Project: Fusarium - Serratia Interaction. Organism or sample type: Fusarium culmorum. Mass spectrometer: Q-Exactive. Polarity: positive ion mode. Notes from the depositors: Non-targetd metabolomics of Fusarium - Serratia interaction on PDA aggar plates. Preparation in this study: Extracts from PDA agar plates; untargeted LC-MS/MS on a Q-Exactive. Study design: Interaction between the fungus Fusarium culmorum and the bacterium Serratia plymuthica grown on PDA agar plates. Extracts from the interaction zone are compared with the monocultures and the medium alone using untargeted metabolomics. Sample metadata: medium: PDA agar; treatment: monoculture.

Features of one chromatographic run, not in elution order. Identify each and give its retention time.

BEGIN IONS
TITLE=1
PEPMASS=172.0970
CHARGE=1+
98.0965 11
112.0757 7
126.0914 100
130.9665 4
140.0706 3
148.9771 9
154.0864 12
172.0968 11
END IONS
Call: Likely formula C8H13NO3 ([M+H]+, ion C8H14NO3+). Confidence 0.85. Observed at 4.8 min.
Annotated peaks: m/z 172.0968 precursor; m/z 154.0864 C8H12NO2+ (loss of H2O); m/z 126.0914 C7H12NO+ (loss of CH2O2); m/z 112.0757 C6H10NO+ (loss of C2H4O2); m/z 98.0965 C6H12N+ (loss of C2H2O3)

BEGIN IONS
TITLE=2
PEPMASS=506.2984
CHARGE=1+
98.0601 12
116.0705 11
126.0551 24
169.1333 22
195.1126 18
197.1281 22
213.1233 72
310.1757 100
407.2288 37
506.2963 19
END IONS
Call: Likely formula C25H39N5O6 ([M+H]+, ion C25H40N5O6+). Class: Polypeptides. Confidence 0.97. Observed at 5.1 min.
Ranked candidates for C25H39N5O6 [M+H]+: CC(C)C(N)C(=O)N1CCCC1C(=O)N1CCCC1C(=O)N1CCCC1C(=O)N1CCCC1C(=O)O (in silico) 0.20; other 0.80
Annotated peaks: m/z 506.2963 precursor; m/z 407.2288 C20H31N4O5+ (loss of C5H9NO); m/z 310.1757 C15H24N3O4+ (loss of C10H16N2O2); m/z 213.1233 C10H17N2O3+; m/z 197.1281 C10H17N2O2+; m/z 195.1126 C10H15N2O2+; m/z 169.1333 C9H17N2O+; m/z 126.0551 C6H8NO2+; m/z 116.0705 C5H10NO2+; m/z 98.0601 C5H8NO+

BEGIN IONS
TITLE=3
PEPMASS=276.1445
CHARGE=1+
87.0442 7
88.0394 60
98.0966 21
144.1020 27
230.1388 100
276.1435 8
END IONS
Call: Likely formula C12H21NO6 ([M+H]+, ion C12H22NO6+). Confidence 0.99. Observed at 4.8 min.
Annotated peaks: m/z 276.1435 precursor; m/z 230.1388 C11H20NO4+ (loss of CH2O2); m/z 144.1020 C7H14NO2+ (loss of C5H8O4); m/z 98.0966 C6H12N+ (loss of C6H10O6); m/z 88.0394 C3H6NO2+ (loss of C9H16O4); m/z 87.0442 C4H7O2+ (loss of C8H15NO4)

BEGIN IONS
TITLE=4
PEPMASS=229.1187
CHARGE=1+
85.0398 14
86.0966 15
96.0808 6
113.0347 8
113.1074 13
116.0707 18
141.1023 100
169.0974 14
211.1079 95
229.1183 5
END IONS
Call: Likely formula C10H16N2O4 ([M+H]+, ion C10H17N2O4+). Confidence 0.99. Observed at 4.5 min.
Ranked candidates for C10H16N2O4 [M+H]+: CC(C)CC1NC(=O)C(CC(=O)O)NC1=O 0.23; other 0.77
Annotated peaks: m/z 229.1183 precursor; m/z 211.1079 C10H15N2O3+ (loss of H2O); m/z 169.0974 C8H13N2O2+ (loss of C2H4O2); m/z 141.1023 C7H13N2O+ (loss of C3H4O3); m/z 116.0707 C5H10NO2+ (loss of C5H7NO2); m/z 113.1074 C6H13N2+ (loss of C4H4O4); m/z 113.0347 C4H5N2O2+ (loss of C6H12O2); m/z 96.0808 C6H10N+ (loss of C4H7NO4); m/z 86.0966 C5H12N+ (loss of C5H5NO4); m/z 85.0398 C3H5N2O+ (loss of C7H12O3)

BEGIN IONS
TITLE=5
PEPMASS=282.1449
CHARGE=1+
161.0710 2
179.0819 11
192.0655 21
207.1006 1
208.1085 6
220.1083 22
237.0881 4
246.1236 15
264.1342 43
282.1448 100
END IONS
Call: The ion is C13H20N3O4+. Confidence 0.95. Observed at 5.2 min.
Annotated peaks: m/z 282.1448 precursor; m/z 264.1342 C13H18N3O3+ (loss of H2O); m/z 246.1236 C13H16N3O2+ (loss of 2 H2O); m/z 237.0881 C11H13N2O4+ (loss of C2H7N); m/z 220.1083 C11H14N3O2+ (loss of C2H6O2); m/z 208.1085 C10H14N3O2+ (loss of C3H6O2); m/z 192.0655 C10H10NO3+ (loss of C3H10N2O); m/z 179.0819 C9H11N2O2+ (loss of C4H9NO2); m/z 161.0710 C9H9N2O+ (loss of C4H11NO3)

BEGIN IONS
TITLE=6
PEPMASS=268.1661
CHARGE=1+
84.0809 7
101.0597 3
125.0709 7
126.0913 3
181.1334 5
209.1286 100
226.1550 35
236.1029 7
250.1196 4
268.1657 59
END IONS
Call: Likely formula C13H21N3O3 ([M+H]+, ion C13H22N3O3+). Class: Carboxylic acids and derivatives. Confidence 0.94. Observed at 4.8 min.
Ranked candidates for C13H21N3O3 [M+H]+: CC(=O)NCCCCC1NC(=O)C2CCCN2C1=O (in silico) 0.21; other 0.79
Annotated peaks: m/z 268.1657 precursor; m/z 226.1550 C11H20N3O2+ (loss of C2H2O); m/z 209.1286 C11H17N2O2+ (loss of C2H5NO); m/z 181.1334 C10H17N2O+ (loss of C3H5NO2); m/z 125.0709 C6H9N2O+ (loss of C7H13NO2); m/z 84.0809 C5H10N+ (loss of C8H12N2O3)

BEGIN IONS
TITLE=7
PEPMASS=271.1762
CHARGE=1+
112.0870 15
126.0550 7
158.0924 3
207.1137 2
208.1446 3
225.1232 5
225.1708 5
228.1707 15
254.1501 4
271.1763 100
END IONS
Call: Likely formula C12H22N4O3 ([M+H]+, ion C12H23N4O3+). Confidence 0.84. Observed at 5.0 min.
Annotated peaks: m/z 271.1763 precursor; m/z 254.1501 C12H20N3O3+ (loss of NH3); m/z 228.1707 C11H22N3O2+ (loss of HNCO); m/z 225.1708 C11H21N4O+ (loss of CH2O2); m/z 225.1232 C11H17N2O3+ (loss of CH6N2); m/z 208.1446 C11H18N3O+ (loss of CH5NO2); m/z 207.1137 C11H15N2O2+ (loss of CH8N2O); m/z 158.0924 C6H12N3O2+ (loss of C6H11NO); m/z 126.0550 C6H8NO2+ (loss of C6H15N3O); m/z 112.0870 C5H10N3+ (loss of C7H13NO3)

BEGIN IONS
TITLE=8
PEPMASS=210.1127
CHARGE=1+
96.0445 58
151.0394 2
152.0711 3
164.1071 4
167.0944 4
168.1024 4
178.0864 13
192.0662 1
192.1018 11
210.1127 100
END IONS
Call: Likely formula C11H15NO3 ([M+H]+, ion C11H16NO3+). Confidence 0.75. Observed at 4.6 min.
Ranked candidates for C11H15NO3 [M+H]+: CCC(C)C(C(=O)O)n1ccccc1=O (in silico) 0.05; 4-methyl-2-(2-oxo-1-pyridinyl)pentanoic acid, CC(C)CC(C(=O)O)n1ccccc1=O 0.05; other 0.90
Annotated peaks: m/z 210.1127 precursor; m/z 192.1018 C11H14NO2+ (loss of H2O); m/z 178.0864 C10H12NO2+ (loss of CH4O); m/z 168.1024 C9H14NO2+ (loss of C2H2O); m/z 164.1071 C10H14NO+ (loss of CH2O2); m/z 152.0711 C8H10NO2+ (loss of C3H6O); m/z 96.0445 C5H6NO+ (loss of C6H10O2)

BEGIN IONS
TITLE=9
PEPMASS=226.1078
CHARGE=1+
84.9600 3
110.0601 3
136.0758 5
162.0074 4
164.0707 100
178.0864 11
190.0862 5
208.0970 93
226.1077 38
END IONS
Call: The ion is C11H16NO4+. Confidence 1.00. Observed at 4.5 min.
Annotated peaks: m/z 226.1077 precursor; m/z 208.0970 C11H14NO3+ (loss of H2O); m/z 190.0862 C11H12NO2+ (loss of 2 H2O); m/z 178.0864 C10H12NO2+ (loss of CH4O2); m/z 164.0707 C9H10NO2+ (loss of C2H6O2); m/z 136.0758 C8H10NO+ (loss of C3H6O3)

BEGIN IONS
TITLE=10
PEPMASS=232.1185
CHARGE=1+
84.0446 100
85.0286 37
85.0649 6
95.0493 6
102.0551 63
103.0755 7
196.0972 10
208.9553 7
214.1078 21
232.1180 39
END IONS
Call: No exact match. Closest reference: Hopantenic acid, CC(C)(CO)C(O)C(=O)NCCCC(=O)O ([M+H]+ 234.1336), shifted by -2.0157 (-H2). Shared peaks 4, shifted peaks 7. Likely C10H17NO5, observed as [M+H]+. Suggests two fewer hydrogens (one more ring or double bond). Observed at 4.5 min.
Annotated peaks: m/z 232.1180 precursor; m/z 214.1078 C10H16NO4+ (loss of H2O); m/z 196.0972 C10H14NO3+ (loss of 2 H2O); m/z 103.0755 C5H11O2+ (loss of C5H7NO3); m/z 102.0551 C4H8NO2+ (loss of C6H10O3); m/z 95.0493 C6H7O+ (loss of C4H11NO4); m/z 85.0649 C5H9O+ (loss of C5H9NO4); m/z 85.0286 C4H5O2+ (loss of C6H13NO3); m/z 84.0446 C4H6NO+ (loss of C6H12O4)

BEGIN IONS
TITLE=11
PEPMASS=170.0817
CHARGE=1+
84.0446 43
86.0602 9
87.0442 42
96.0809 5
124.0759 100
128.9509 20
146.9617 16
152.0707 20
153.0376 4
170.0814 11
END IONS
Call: The ion is C8H12NO3+. Confidence 0.98. Observed at 4.5 min.
Ranked candidates: 4-(but-2-ynoylamino)butanoic acid, CC#CC(=O)NCCCC(=O)O as [M+H]+ 0.08; O=CCCC(=O)NCCCC(=O)O as [M+H-H2O]+ (in silico) 0.03; other 0.89
Annotated peaks: m/z 170.0814 precursor; m/z 152.0707 C8H10NO2+ (loss of H2O); m/z 124.0759 C7H10NO+ (loss of CH2O2); m/z 96.0809 C6H10N+ (loss of C2H2O3); m/z 87.0442 C4H7O2+ (loss of C4H5NO); m/z 86.0602 C4H8NO+ (loss of C4H4O2); m/z 84.0446 C4H6NO+ (loss of C4H6O2)

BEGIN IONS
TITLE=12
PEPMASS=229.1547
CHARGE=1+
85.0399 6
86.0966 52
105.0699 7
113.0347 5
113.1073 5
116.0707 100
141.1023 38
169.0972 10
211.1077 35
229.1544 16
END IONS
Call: Likely formula C11H20N2O3 ([M+H]+, ion C11H21N2O3+). Confidence 0.93. Observed at 4.4 min.
Annotated peaks: m/z 229.1544 precursor; m/z 169.0972 C8H13N2O2+ (loss of C3H8O); m/z 141.1023 C7H13N2O+ (loss of C4H8O2); m/z 116.0707 C5H10NO2+ (loss of C6H11NO); m/z 113.1073 C6H13N2+ (loss of C5H8O3); m/z 113.0347 C4H5N2O2+ (loss of C7H16O); m/z 105.0699 C8H9+ (loss of C3H12N2O3); m/z 86.0966 C5H12N+ (loss of C6H9NO3); m/z 85.0399 C3H5N2O+ (loss of C8H16O2)

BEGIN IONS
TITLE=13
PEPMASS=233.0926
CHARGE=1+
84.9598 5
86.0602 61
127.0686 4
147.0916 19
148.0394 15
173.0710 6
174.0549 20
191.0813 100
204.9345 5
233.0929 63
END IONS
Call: Ion formula probably C12H13N2O3+. Confidence 0.73. Observed at 5.3 min.
Annotated peaks: m/z 233.0929 precursor; m/z 191.0813 C10H11N2O2+ (loss of C2H2O); m/z 174.0549 C10H8NO2+ (loss of C2H5NO); m/z 173.0710 C10H9N2O+ (loss of C2H4O2); m/z 148.0394 C8H6NO2+ (loss of C4H7NO); m/z 147.0916 C9H11N2+ (loss of C3H2O3); m/z 86.0602 C4H8NO+ (loss of C8H5NO2)

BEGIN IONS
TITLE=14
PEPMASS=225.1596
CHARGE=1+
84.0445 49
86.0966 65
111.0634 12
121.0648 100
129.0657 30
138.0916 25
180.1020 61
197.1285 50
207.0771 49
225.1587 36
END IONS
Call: The ion is C12H21N2O2+. Confidence 1.00. Observed at 5.1 min.
Annotated peaks: m/z 225.1587 precursor; m/z 197.1285 C10H17N2O2+ (loss of C2H4); m/z 180.1020 C10H14NO2+ (loss of C2H7N); m/z 138.0916 C8H12NO+ (loss of C4H9NO); m/z 129.0657 C5H9N2O2+ (loss of C7H12); m/z 121.0648 C8H9O+ (loss of C4H12N2O); m/z 86.0966 C5H12N+ (loss of C7H9NO2); m/z 84.0445 C4H6NO+ (loss of C8H15NO)

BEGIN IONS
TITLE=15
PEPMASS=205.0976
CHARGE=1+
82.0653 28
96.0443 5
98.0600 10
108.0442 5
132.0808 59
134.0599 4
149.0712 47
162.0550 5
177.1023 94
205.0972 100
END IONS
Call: The ion is C11H13N2O2+. Confidence 0.99. Observed at 5.0 min.
Annotated peaks: m/z 205.0972 precursor; m/z 177.1023 C10H13N2O+ (loss of CO); m/z 162.0550 C9H8NO2+ (loss of C2H5N); m/z 149.0712 C8H9N2O+ (loss of C3H4O); m/z 132.0808 C9H10N+ (loss of C2H3NO2); m/z 108.0442 C6H6NO+ (loss of C5H7NO); m/z 98.0600 C5H8NO+ (loss of C6H5NO); m/z 96.0443 C5H6NO+ (loss of C6H7NO); m/z 82.0653 C5H8N+ (loss of C6H5NO2)

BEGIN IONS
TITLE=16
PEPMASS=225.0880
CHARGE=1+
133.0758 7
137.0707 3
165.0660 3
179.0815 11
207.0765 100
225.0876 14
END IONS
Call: Likely formula C10H12N2O4 ([M+H]+, ion C10H13N2O4+). Confidence 0.98. Observed at 5.0 min.
Ranked candidates for C10H12N2O4 [M+H]+: 3-[5-(2-carboxyethyl)pyrazin-2-yl]propanoic acid, O=C(O)CCc1cnc(CCC(=O)O)cn1 0.28; other 0.72
Annotated peaks: m/z 225.0876 precursor; m/z 207.0765 C10H11N2O3+ (loss of H2O); m/z 179.0815 C9H11N2O2+ (loss of CH2O2); m/z 133.0758 C8H9N2+ (loss of C2H4O4)

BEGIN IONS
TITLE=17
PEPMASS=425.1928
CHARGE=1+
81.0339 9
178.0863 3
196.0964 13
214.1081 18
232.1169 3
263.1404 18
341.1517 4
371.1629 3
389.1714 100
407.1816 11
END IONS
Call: Likely formula C20H28N2O8 ([M+H]+, ion C20H29N2O8+). Class: Carboxylic acids and derivatives. Confidence 0.97. Observed at 4.6 min.
Ranked candidates for C20H28N2O8 [M+H]+: O=C(O)C(Cc1ccccc1)NC(=O)C1CCCN1CC(=O)C(O)C(O)C(O)CO (in silico) 0.10; O=C(O)C(Cc1ccccc1)NC(=O)C1CCCN1CC1(O)OC(CO)C(O)C1O (in silico) 0.09; other 0.81
Annotated peaks: m/z 407.1816 C20H27N2O7+ (loss of H2O); m/z 389.1714 C20H25N2O6+ (loss of 2 H2O); m/z 263.1404 C14H19N2O3+ (loss of C6H10O5); m/z 214.1081 C10H16NO4+; m/z 196.0964 C10H14NO3+; m/z 81.0339 C5H5O+

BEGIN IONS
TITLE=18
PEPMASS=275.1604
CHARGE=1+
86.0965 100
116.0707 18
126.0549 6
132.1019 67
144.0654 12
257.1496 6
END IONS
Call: Likely formula C12H22N2O5 ([M+H]+, ion C12H23N2O5+). Confidence 0.96. Observed at 5.4 min.
Annotated peaks: m/z 257.1496 C12H21N2O4+ (loss of H2O); m/z 144.0654 C6H10NO3+ (loss of C6H13NO2); m/z 132.1019 C6H14NO2+ (loss of C6H9NO3); m/z 126.0549 C6H8NO2+ (loss of C6H15NO3); m/z 116.0707 C5H10NO2+ (loss of C7H13NO3); m/z 86.0965 C5H12N+ (loss of C7H11NO5)

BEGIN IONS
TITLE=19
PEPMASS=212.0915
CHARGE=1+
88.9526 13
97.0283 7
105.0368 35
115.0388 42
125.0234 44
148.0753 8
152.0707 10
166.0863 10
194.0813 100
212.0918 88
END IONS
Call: The ion is C10H14NO4+. Confidence 1.00. Observed at 5.0 min.
Annotated peaks: m/z 212.0918 precursor; m/z 194.0813 C10H12NO3+ (loss of H2O); m/z 166.0863 C9H12NO2+ (loss of CH2O2); m/z 152.0707 C8H10NO2+ (loss of C2H4O2); m/z 148.0753 C9H10NO+ (loss of CH2O2 + H2O); m/z 125.0234 C6H5O3+ (loss of C4H9NO); m/z 115.0388 C5H7O3+ (loss of C5H7NO); m/z 97.0283 C5H5O2+ (loss of C5H9NO2)

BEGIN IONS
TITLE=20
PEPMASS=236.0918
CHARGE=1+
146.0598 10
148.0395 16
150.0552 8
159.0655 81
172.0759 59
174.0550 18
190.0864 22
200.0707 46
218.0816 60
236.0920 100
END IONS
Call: Likely formula C12H13NO4 ([M+H]+, ion C12H14NO4+). Confidence 0.75. Observed at 4.5 min.
Annotated peaks: m/z 236.0920 precursor; m/z 218.0816 C12H12NO3+ (loss of H2O); m/z 200.0707 C12H10NO2+ (loss of 2 H2O); m/z 190.0864 C11H12NO2+ (loss of CH2O2); m/z 174.0550 C10H8NO2+ (loss of C2H6O2); m/z 172.0759 C11H10NO+ (loss of CH2O2 + H2O); m/z 159.0655 C7H11O4+ (loss of C5H3N); m/z 150.0552 C8H8NO2+ (loss of C4H6O2); m/z 148.0395 C8H6NO2+ (loss of C4H8O2); m/z 146.0598 C9H8NO+ (loss of C3H6O3)

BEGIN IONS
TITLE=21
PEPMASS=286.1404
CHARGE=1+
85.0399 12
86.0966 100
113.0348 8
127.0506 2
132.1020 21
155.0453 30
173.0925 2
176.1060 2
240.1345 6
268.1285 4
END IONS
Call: Likely formula C12H19N3O5 ([M+H]+, ion C12H20N3O5+). Class: Carboxylic acids and derivatives. Confidence 0.92. Observed at 4.6 min.
Ranked candidates for C12H19N3O5 [M+H]+: CC(C)CC(NC(=O)CCC1NC(=O)NC1=O)C(=O)O 0.26; other 0.74
Annotated peaks: m/z 268.1285 C12H18N3O4+ (loss of H2O); m/z 240.1345 C11H18N3O3+ (loss of CH2O2); m/z 155.0453 C6H7N2O3+ (loss of C6H13NO2); m/z 132.1020 C6H14NO2+ (loss of C6H6N2O3); m/z 113.0348 C4H5N2O2+ (loss of C8H15NO3); m/z 86.0966 C5H12N+; m/z 85.0399 C3H5N2O+

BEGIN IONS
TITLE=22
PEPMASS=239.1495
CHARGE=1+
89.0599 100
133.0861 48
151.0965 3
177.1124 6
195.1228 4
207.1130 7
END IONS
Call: The ion is C10H23O6+. May be an in-source fragment. Confidence 1.00. Observed at 4.5 min.
Annotated peaks: m/z 177.1124 C8H17O4+ (loss of C2H6O2); m/z 133.0861 C6H13O3+ (loss of C4H10O3); m/z 89.0599 C4H9O2+ (loss of C6H14O4)

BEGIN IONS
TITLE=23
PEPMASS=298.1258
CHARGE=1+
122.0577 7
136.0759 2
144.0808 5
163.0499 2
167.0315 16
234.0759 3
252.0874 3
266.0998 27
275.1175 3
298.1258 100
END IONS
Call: Likely formula C12H21NO6 ([M+Na]+, ion C12H21NNaO6+). This ion alone may not settle the call. Confidence 0.90. Observed at 4.9 min.
Annotated peaks: m/z 298.1258 precursor; m/z 266.0998 C11H17NNaO5+ (loss of CH4O); m/z 167.0315 C6H8NaO4+ (loss of C6H13NO2); m/z 144.0808 C10H10N+ (loss of C2H11NaO6); m/z 136.0759 C8H10NO+ (loss of C4H11NaO5); m/z 122.0577 C5H9NNaO+ (loss of C7H12O5)

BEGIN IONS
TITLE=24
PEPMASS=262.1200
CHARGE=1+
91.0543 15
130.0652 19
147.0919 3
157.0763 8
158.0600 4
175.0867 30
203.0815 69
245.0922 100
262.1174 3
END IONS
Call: The ion is C13H16N3O3+. Confidence 1.00. Observed at 4.4 min.
Annotated peaks: m/z 262.1174 precursor; m/z 245.0922 C13H13N2O3+ (loss of NH3); m/z 203.0815 C11H11N2O2+ (loss of C2H5NO); m/z 175.0867 C10H11N2O+ (loss of C3H5NO2); m/z 158.0600 C10H8NO+ (loss of C3H8N2O2); m/z 157.0763 C10H9N2+ (loss of C3H7NO3); m/z 130.0652 C9H8N+ (loss of C4H8N2O3); m/z 91.0543 C7H7+ (loss of C6H9N3O3)

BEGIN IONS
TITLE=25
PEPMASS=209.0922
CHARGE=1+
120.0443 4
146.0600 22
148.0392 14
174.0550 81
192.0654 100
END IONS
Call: The ion is C10H13N2O3+. Confidence 1.00. Observed at 5.4 min.
Annotated peaks: m/z 192.0654 C10H10NO3+ (loss of NH3); m/z 174.0550 C10H8NO2+ (loss of H2O + NH3); m/z 148.0392 C8H6NO2+ (loss of C2H7NO); m/z 146.0600 C9H8NO+ (loss of CH5NO2)

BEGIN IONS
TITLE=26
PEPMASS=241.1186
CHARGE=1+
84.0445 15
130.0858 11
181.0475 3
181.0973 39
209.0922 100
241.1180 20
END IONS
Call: Likely formula C11H16N2O4 ([M+H]+, ion C11H17N2O4+). Confidence 0.73. Observed at 4.9 min.
Annotated peaks: m/z 241.1180 precursor; m/z 209.0922 C10H13N2O3+ (loss of CH4O); m/z 181.0973 C9H13N2O2+ (loss of C2H4O2); m/z 130.0858 C6H12NO2+ (loss of C5H5NO2); m/z 84.0445 C4H6NO+ (loss of C7H11NO3)
